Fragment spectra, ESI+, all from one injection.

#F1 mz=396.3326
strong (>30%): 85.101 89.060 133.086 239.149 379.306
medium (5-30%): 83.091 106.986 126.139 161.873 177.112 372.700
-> C20H46NO6+; most likely C20H42O6 as [M+NH4]+. No structure assigned. Class: Organooxygen compounds. Confidence 0.98. RT 5.1 min.
Assigned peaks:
85.101 = C6H13+
89.060 = C4H9O2+
133.086 = C6H13O3+
177.112 = C8H17O4+
239.149 = C10H23O6+
379.306 = C20H43O6+
Candidates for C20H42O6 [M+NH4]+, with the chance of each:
45% 2-[2-[2-[2-(2-decoxyethoxy)ethoxy]ethoxy]ethoxy]ethanol, CCCCCCCCCCOCCOCCOCCOCCOCCO
7% CCCCCCC(C)CCOCCOCCOCCOCCOCCO
6% CCC(C)CCCCCCOCCOCCOCCOCCOCCO
5% CC(C)CCCC(C)CCOCCOCCOCCOCCOCCO
3% CC(C)CCCCCCCOCCOCCOCCOCCOCCO
34% none of these

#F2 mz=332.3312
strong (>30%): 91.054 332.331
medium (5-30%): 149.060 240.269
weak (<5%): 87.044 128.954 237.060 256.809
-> Ion formula C23H42N+; adduct and structure open. Class: Benzene and substituted derivatives. Confidence 1.00. RT 5.4 min.
Assigned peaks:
91.054 = C7H7+
240.269 = C16H34N+
332.331 = C23H42N+ (precursor)

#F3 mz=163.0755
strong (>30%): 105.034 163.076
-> Ion formula C10H11O2+; adduct and structure open. May be an in-source fragment. Confidence 0.99. RT 5.3 min.
Assigned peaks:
105.034 = C7H5O+
163.076 = C10H11O2+ (precursor)

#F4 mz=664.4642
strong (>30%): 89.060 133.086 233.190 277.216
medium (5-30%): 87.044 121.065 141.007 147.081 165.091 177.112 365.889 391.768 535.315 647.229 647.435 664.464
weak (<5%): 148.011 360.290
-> C34H66NO11+; most likely C34H62O11 as [M+NH4]+. No structure assigned. Confidence 0.95. RT 5.2 min.
Assigned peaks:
87.044 = C4H7O2+
89.060 = C4H9O2+
121.065 = C8H9O+
133.086 = C6H13O3+
147.081 = C10H11O+
165.091 = C10H13O2+
177.112 = C8H17O4+
233.190 = C16H25O+
277.216 = C18H29O2+
360.290 = C23H38NO2+
535.315 = C26H47O11+
647.435 = C34H63O11+
664.464 = C34H66NO11+ (precursor)
Candidates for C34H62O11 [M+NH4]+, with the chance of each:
48% Oxtoxynol-10, CC(C)(C)CC(C)(C)c1ccc(OCCOCCOCCOCCOCCOCCOCCOCCOCCOCCO)cc1
10% CCCCCCCCc1ccc(OCCOCCOCCOCCOCCOCCOCCOCCOCCOCCO)cc1
42% none of these

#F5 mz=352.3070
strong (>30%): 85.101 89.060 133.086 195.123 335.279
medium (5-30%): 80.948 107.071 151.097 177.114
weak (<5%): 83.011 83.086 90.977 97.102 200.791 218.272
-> C18H42NO5+; most likely C18H38O5 as [M+NH4]+. No structure assigned. Class: Organooxygen compounds. Confidence 0.98. RT 5.1 min.
Assigned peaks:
85.101 = C6H13+
107.071 = C4H11O3+
151.097 = C6H15O4+
195.123 = C8H19O5+
335.279 = C18H39O5+
Candidates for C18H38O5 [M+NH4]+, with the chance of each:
37% 2-[2-[2-(2-decoxyethoxy)ethoxy]ethoxy]ethanol, CCCCCCCCCCOCCOCCOCCOCCO
5% 2-[2-[2-[2-(8-methylnonoxy)ethoxy]ethoxy]ethoxy]ethanol, CC(C)CCCCCCCOCCOCCOCCOCCO
58% none of these

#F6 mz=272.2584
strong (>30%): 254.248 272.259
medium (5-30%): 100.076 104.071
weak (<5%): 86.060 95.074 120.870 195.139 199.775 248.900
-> C16H34NO2+; most likely C16H33NO2 as [M+H]+. No structure assigned. Confidence 0.79. RT 4.4 min.
Assigned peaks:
100.076 = C5H10NO+
104.071 = C4H10NO2+
254.248 = C16H32NO+
272.259 = C16H34NO2+ (precursor)
Candidates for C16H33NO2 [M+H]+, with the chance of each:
11% CCCCCCCCCCCCN1CCOC(O)C1 (in silico)
89% none of these

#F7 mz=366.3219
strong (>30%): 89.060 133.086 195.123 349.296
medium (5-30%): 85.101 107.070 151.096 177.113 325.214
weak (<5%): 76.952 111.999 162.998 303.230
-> C19H44NO5+; most likely C19H40O5 as [M+NH4]+. No structure assigned. Class: Organooxygen compounds. Confidence 0.99. RT 5.4 min.
Assigned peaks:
85.101 = C6H13+
107.070 = C4H11O3+
151.096 = C6H15O4+
195.123 = C8H19O5+
349.296 = C19H41O5+
Candidates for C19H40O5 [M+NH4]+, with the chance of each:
49% 2-[2-[2-(2-undecoxyethoxy)ethoxy]ethoxy]ethanol, CCCCCCCCCCCOCCOCCOCCOCCO
51% none of these

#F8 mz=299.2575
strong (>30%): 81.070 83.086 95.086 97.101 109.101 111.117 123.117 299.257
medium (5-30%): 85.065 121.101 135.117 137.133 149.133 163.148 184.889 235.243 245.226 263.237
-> Ion formula probably C18H35O3+. Confidence 0.78. RT 5.4 min.
Assigned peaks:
81.070 = C6H9+
83.086 = C6H11+
85.065 = C5H9O+
95.086 = C7H11+
97.101 = C7H13+
109.101 = C8H13+
111.117 = C8H15+
121.101 = C9H13+
123.117 = C9H15+
135.117 = C10H15+
137.133 = C10H17+
149.133 = C11H17+
163.148 = C12H19+
235.243 = C17H31+
245.226 = C18H29+
263.237 = C18H31O+
299.257 = C18H35O3+ (precursor)

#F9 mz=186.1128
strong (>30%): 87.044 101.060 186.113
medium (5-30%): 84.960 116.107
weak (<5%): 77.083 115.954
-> Ion formula C9H16NO3+; adduct and structure open. Confidence 0.99. RT 4.9 min.
Assigned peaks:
87.044 = C4H7O2+
101.060 = C5H9O2+
116.107 = C6H14NO+
186.113 = C9H16NO3+ (precursor)

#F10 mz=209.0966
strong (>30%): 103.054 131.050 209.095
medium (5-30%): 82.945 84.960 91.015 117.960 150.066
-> C15H13O+; most likely C15H12O as [M+H]+. No structure assigned. Confidence 0.91. RT 5.0 min.
Assigned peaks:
103.054 = C8H7+
131.050 = C9H7O+
209.095 = C15H13O+ (precursor)
Candidates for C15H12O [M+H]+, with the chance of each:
24% Chalcone, O=C(C=Cc1ccccc1)c1ccccc1
17% O=C1CC(c2ccccc2)c2ccccc21
5% 3,3-diphenylprop-1-en-1-one, O=C=CC(c1ccccc1)c1ccccc1
54% none of these

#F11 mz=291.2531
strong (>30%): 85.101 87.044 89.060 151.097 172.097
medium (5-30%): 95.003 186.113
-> C16H35O4+; most likely C16H34O4 as [M+H]+. No structure assigned. Class: Organooxygen compounds. Confidence 0.97. RT 5.1 min.
Assigned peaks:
85.101 = C6H13+
87.044 = C4H7O2+
151.097 = C6H15O4+
Candidates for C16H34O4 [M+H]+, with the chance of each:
50% 2-[2-(2-decoxyethoxy)ethoxy]ethanol, CCCCCCCCCCOCCOCCOCCO
50% none of these

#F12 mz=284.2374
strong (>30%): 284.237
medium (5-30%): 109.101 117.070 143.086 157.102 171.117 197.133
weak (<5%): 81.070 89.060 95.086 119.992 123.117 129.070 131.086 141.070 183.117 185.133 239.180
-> Ion formula C20H30N+; adduct and structure open. Confidence 1.00. RT 4.4 min.
Assigned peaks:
81.070 = C6H9+
95.086 = C7H11+
109.101 = C8H13+
117.070 = C9H9+
123.117 = C9H15+
129.070 = C10H9+
131.086 = C10H11+
141.070 = C11H9+
143.086 = C11H11+
157.102 = C12H13+
171.117 = C13H15+
183.117 = C14H15+
185.133 = C14H17+
197.133 = C15H17+
239.180 = C18H23+
284.237 = C20H30N+ (precursor)

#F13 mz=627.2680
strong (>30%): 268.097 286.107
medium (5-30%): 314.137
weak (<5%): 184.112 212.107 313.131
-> Ion formula C36H39N2O8+; adduct and structure open. Class: Coumarins and derivatives. Confidence 0.99. RT 4.7 min.
Assigned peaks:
184.112 = C13H14N+
268.097 = C16H14NO3+
286.107 = C16H16NO4+
314.137 = C18H20NO4+
Candidates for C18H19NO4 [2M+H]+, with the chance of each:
30% Coumarin 314, CCOC(=O)c1cc2cc3c4c(c2oc1=O)CCCN4CCC3
70% none of these

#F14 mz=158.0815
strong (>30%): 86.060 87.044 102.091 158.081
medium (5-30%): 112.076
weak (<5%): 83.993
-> Ion formula C7H12NO3+; adduct and structure open. Confidence 0.98. RT 5.4 min.
Assigned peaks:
86.060 = C4H8NO+
87.044 = C4H7O2+
102.091 = C5H12NO+
112.076 = C6H10NO+
158.081 = C7H12NO3+ (precursor)

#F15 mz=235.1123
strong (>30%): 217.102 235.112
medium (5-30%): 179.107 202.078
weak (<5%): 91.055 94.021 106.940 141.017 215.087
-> C17H15O+; most likely C17H14O as [M+H]+. No structure assigned. Confidence 0.94. RT 5.1 min.
Assigned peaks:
217.102 = C17H13+
235.112 = C17H15O+ (precursor)
Candidates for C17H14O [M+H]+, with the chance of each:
43% CC(=O)C1c2ccccc2C=Cc2ccccc21
8% CC12CC(=O)C(c3ccccc31)c1ccccc12
5% CC(=O)C12CC(c3ccccc31)c1ccccc12
3% CC(=O)c1ccccc1C1C=Cc2ccccc21 (in silico)
41% none of these

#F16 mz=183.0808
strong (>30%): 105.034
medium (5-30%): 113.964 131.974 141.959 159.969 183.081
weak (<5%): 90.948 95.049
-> Benzophenone, O=C(c1ccccc1)c1ccccc1; C13H10O, [M+H]+. No standard was run. Class: Benzene and substituted derivatives. Confidence 0.94. RT 4.8 min.
Assigned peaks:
95.049 = C6H7O+
105.034 = C7H5O+ benzoyl
183.081 = C13H11O+ (precursor)
Candidates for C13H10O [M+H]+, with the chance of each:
94% Benzophenone, O=C(c1ccccc1)c1ccccc1
6% none of these

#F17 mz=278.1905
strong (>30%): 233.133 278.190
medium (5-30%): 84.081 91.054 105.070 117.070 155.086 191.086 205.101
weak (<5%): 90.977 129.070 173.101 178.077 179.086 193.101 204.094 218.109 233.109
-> Putatively Amitriptyline (C20H23N, [M+H]+): CN(C)CCC=C1c2ccccc2CCc2ccccc21 Regioisomers cannot be ruled out by MS2. Class: Benzenoids > Dibenzocycloheptenes. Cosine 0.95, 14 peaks. RT 5.3 min.
Assigned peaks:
84.081 = C5H10N+
91.054 = C7H7+ benzyl/tropylium
105.070 = C8H9+
117.070 = C9H9+
129.070 = C10H9+
155.086 = C12H11+
179.086 = C14H11+
191.086 = C15H11+
193.101 = C15H13+
205.101 = C16H13+ (*C=C1c2ccccc2CCc2ccccc21)
233.133 = C18H17+
278.190 = C20H24N+ (precursor)

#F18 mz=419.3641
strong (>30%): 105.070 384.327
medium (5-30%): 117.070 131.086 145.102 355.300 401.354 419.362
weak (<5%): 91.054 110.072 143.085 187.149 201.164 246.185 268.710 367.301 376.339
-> C26H47N2O2+; most likely C26H46N2O2 as [M+H]+. No structure assigned. Confidence 0.85. RT 4.8 min.
Assigned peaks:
105.070 = C8H9+
117.070 = C9H9+
131.086 = C10H11+
143.085 = C11H11+
145.102 = C11H13+
355.300 = C25H39O+
384.327 = C26H42NO+
401.354 = C26H45N2O+
419.362 = C26H47N2O2+ (precursor)

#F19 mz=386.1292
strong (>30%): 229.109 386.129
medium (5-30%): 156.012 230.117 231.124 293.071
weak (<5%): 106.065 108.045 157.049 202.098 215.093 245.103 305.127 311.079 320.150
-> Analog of Sulfapyrazole (Cc1cc(NS(=O)(=O)c2ccc(N)cc2)n(-c2ccccc2)n1); mass difference +57.0215, +C2H3NO. (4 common, 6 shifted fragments) So [M+H]+ of C18H19N5O3S. Treat the relationship as a lead only. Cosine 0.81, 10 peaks. RT 4.5 min.
Assigned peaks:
106.065 = C7H8N+
108.045 = C6H6NO+
156.012 = C6H6NO2S+
202.098 = C11H12N3O+
215.093 = C11H11N4O+
229.109 = C12H13N4O+
231.124 = C12H15N4O+
293.071 = C12H13N4O3S+
386.129 = C18H20N5O3S+ (precursor)

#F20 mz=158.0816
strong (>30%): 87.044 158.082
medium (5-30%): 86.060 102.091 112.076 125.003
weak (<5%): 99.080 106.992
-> Ion formula C7H12NO3+; adduct and structure open. Confidence 0.98. RT 4.8 min.
Assigned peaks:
86.060 = C4H8NO+
87.044 = C4H7O2+
102.091 = C5H12NO+
112.076 = C6H10NO+
158.082 = C7H12NO3+ (precursor)

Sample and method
Instrument: Q-Exactive
Preparation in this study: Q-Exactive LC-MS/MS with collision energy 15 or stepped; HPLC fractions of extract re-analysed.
Run type: pooled QC
Project: Methylobacter Natural Product Discovery
Tags: Natural Products, Mass spectrometry, MS/MS, Discovery
Repository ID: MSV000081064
